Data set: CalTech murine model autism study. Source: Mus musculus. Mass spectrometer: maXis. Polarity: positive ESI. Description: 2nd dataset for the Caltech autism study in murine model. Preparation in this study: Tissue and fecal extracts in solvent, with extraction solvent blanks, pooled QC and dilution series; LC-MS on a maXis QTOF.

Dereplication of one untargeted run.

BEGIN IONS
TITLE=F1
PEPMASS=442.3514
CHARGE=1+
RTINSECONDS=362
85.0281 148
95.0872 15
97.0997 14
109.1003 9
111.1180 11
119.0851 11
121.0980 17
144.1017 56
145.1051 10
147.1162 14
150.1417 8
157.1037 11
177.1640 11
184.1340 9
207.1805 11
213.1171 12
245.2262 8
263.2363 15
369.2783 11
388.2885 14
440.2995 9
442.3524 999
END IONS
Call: Lipid: CAR 18:1;O (C25H47NO5, [M+H]+).
Peaks:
- 85.0281: C4H5O2+
- 109.1003: C8H13+
- 119.0851: C9H11+
- 144.1017: C7H14NO2+
- 147.1162: C11H15+
- 177.1640: C13H21+
- 263.2363: C18H31O+
- 442.3524: precursor

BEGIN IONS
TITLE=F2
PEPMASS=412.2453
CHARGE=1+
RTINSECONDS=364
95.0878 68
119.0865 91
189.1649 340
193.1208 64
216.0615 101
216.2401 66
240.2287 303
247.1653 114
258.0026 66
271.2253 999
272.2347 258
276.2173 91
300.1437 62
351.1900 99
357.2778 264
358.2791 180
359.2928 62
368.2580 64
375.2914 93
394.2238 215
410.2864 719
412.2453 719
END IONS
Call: Fragments are those of a lysophosphatidylethanolamine. Mass fits LPE 13:0, C18H38NO7P, as [M+H]+.
Peaks:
- 193.1208: C12H17O2+
- 216.0615: C5H15NO6P+
- 271.2253: C16H31O3+
- 412.2453: precursor

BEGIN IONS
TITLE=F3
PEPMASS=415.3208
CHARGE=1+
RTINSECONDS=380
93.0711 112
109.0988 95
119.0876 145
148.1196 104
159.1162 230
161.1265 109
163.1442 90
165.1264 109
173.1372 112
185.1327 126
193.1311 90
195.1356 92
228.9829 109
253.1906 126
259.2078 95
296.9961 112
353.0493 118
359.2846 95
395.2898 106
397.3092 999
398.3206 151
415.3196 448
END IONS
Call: The ion is C27H43O3+. Estimated probability 0.96.
Peaks:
- 159.1162: C12H15+
- 165.1264: C11H17O+
- 185.1327: C14H17+
- 397.3092: C27H41O2+ (H2O lost)
- 415.3196: precursor

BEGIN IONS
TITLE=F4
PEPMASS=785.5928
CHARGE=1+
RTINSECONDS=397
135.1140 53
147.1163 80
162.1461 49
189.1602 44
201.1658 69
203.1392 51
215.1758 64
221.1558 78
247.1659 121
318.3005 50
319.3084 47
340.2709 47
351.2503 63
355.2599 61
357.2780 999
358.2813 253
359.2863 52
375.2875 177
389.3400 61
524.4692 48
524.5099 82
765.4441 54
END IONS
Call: The ion is C48H81O8+. Estimated probability 0.97.
Peaks:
- 147.1163: C11H15+
- 357.2780: C24H37O2+
- 375.2875: C24H39O3+
- 389.3400: C26H45O2+

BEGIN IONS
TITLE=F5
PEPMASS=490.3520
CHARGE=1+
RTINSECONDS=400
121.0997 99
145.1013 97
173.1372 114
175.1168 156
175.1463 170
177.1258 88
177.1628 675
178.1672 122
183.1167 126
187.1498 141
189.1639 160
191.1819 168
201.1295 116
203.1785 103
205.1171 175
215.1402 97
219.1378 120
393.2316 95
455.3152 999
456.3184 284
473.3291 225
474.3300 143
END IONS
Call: The ion is C29H48NO5+. Estimated probability 0.97.
Peaks:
- 145.1013: C11H13+
- 177.1258: C12H17O+
- 177.1628: C13H21+
- 183.1167: C14H15+
- 189.1639: C14H21+
- 203.1785: C15H23+
- 219.1378: C14H19O2+
- 455.3152: C29H43O4+ (H2O + NH3 lost)

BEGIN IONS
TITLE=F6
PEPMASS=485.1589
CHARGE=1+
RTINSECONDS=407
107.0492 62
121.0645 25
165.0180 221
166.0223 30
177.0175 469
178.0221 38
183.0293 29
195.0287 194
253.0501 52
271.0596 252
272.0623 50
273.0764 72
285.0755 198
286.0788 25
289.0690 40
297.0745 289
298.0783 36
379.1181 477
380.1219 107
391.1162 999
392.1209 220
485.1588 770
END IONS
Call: C29H25O7+; most likely C29H24O7 as [M+H]+. No structure assigned. Estimated probability 0.99.
Peaks:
- 107.0492: C7H7O+
- 165.0180: C8H5O4+
- 177.0175: C9H5O4+
- 195.0287: C9H7O5+
- 271.0596: C15H11O5+
- 285.0755: C16H13O5+
- 289.0690: C15H13O6+
- 297.0745: C17H13O5+
- 391.1162: C23H19O6+ (C6H6O lost)
- 485.1588: precursor

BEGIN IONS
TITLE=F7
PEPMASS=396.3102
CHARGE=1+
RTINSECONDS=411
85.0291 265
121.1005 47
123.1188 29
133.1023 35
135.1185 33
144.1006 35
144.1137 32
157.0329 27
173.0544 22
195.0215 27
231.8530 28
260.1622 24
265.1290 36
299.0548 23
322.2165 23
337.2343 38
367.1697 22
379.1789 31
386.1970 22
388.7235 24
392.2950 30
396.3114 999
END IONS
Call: acylcarnitine; CAR 16:2; C23H41NO4; [M+H]+.
Peaks:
- 121.1005: C9H13+
- 144.1006: C7H14NO2+
- 396.3114: precursor

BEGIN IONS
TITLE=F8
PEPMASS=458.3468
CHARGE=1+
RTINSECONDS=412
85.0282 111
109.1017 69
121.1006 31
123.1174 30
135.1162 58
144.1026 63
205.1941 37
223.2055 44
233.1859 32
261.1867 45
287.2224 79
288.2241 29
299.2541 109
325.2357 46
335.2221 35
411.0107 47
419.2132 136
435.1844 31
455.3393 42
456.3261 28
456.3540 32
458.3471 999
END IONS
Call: [M+H]+ of CAR 18:1;O2, C25H47NO6 (rule-based lipid annotation).
Peaks:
- 85.0282: C4H5O2+
- 109.1017: C8H13+
- 121.1006: C9H13+
- 135.1162: C10H15+
- 205.1941: C15H25+
- 223.2055: C15H27O+
- 325.2357: C19H33O4+
- 458.3471: precursor
